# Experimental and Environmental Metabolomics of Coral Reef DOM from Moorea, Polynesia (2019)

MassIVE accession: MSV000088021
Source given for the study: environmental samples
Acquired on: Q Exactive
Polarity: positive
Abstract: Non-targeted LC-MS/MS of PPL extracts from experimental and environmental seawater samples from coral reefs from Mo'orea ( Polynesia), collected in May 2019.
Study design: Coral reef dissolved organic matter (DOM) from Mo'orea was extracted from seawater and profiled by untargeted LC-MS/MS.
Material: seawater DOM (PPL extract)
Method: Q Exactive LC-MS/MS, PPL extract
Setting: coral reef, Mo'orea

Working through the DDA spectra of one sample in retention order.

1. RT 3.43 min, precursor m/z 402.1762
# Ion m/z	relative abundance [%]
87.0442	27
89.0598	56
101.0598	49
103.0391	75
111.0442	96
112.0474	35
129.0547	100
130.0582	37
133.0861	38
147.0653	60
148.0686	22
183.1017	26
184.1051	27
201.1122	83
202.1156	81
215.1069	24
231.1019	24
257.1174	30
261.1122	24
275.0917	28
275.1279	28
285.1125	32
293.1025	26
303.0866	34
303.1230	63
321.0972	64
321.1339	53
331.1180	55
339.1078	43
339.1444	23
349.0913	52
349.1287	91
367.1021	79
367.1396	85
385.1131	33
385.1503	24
Assigned ions: 367.1396 C18H23O8+, 349.1287 C18H21O7+, 321.0972 C16H17O7+, 201.1122 C10H17O4+, 111.0442 C6H7O2+, 103.0391 C4H7O3+. C18H28NO9+; most likely C18H24O9 as [M+NH4]+. No structure assigned.

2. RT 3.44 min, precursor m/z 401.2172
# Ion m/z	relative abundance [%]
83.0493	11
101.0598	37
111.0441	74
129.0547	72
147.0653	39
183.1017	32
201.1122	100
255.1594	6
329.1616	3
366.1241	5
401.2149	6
Peaks explained: 201.1122 C10H17O4+, 147.0653 C6H11O4+, 111.0441 C6H7O2+, 101.0598 C5H9O2+. Composition C20H33O8+; not identified further.

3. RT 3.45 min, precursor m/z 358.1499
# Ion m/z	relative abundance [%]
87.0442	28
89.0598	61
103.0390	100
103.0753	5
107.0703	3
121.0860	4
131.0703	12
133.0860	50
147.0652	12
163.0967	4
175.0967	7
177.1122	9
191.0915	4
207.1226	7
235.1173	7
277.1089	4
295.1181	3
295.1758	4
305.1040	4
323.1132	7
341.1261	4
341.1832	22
Peaks explained: 103.0390 C4H7O3+, 89.0598 C4H9O2+. C16H24NO8+; most likely C16H20O8 as [M+NH4]+. No structure assigned.

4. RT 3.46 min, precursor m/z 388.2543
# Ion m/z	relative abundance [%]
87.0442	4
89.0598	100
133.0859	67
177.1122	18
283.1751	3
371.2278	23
Fragments: 371.2278 C16H35O9+, 177.1122 C8H17O4+, 133.0859 C6H13O3+, 89.0598 C4H9O2+. C16H34O9, seen as [M+NH4]+; assigned to Octaethylene glycol, OCCOCCOCCOCCOCCOCCOCCOCCO.
Structure candidates for C16H34O9 [M+NH4]+, most likely first: Octaethylene glycol, OCCOCCOCCOCCOCCOCCOCCOCCO 0.91; other 0.09

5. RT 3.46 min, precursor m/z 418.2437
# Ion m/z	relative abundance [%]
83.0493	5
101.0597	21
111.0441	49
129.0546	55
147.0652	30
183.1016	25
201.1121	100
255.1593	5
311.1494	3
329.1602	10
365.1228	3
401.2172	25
Peaks explained: 201.1121 C10H17O4+, 183.1016 C10H15O3+, 147.0652 C6H11O4+, 111.0441 C6H7O2+. Composition C20H36NO8+; not identified further.

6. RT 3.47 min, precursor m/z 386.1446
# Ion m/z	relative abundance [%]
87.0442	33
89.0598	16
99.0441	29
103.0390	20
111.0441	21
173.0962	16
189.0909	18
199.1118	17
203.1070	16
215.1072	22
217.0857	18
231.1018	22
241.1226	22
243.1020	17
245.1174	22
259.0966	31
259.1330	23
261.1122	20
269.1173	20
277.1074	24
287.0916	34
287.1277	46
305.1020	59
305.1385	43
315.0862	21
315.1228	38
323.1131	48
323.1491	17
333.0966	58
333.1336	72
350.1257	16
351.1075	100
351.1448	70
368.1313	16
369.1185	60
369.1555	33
Assigned ions: 369.1185 C17H21O9+, 351.1075 C17H19O8+. C17H24NO9+; most likely C17H20O9 as [M+NH4]+. No structure assigned.

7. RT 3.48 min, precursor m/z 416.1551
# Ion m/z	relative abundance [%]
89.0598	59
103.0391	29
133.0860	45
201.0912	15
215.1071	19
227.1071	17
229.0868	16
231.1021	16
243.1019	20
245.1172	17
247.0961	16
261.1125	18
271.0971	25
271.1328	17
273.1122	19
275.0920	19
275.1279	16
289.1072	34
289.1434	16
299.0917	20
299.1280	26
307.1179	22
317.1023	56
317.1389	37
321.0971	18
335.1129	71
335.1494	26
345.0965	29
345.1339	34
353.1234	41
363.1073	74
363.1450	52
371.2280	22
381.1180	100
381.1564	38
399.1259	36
Assigned ions: 381.1180 C18H21O9+, 363.1073 C18H19O8+, 335.1129 C17H19O7+, 89.0598 C4H9O2+. C18H26NO10+; most likely C18H22O10 as [M+NH4]+. No structure assigned.

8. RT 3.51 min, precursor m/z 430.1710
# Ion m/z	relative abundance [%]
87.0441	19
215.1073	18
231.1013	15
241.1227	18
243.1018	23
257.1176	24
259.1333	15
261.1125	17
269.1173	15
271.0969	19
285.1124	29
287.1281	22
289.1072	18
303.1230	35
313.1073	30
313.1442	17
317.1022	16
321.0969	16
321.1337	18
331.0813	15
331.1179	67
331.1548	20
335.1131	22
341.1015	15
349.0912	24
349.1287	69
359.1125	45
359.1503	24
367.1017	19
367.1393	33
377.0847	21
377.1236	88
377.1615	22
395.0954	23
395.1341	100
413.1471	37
Peaks explained: 395.1341 C19H23O9+, 377.1236 C19H21O8+. C19H28NO10+; most likely C19H24O10 as [M+NH4]+. No structure assigned.
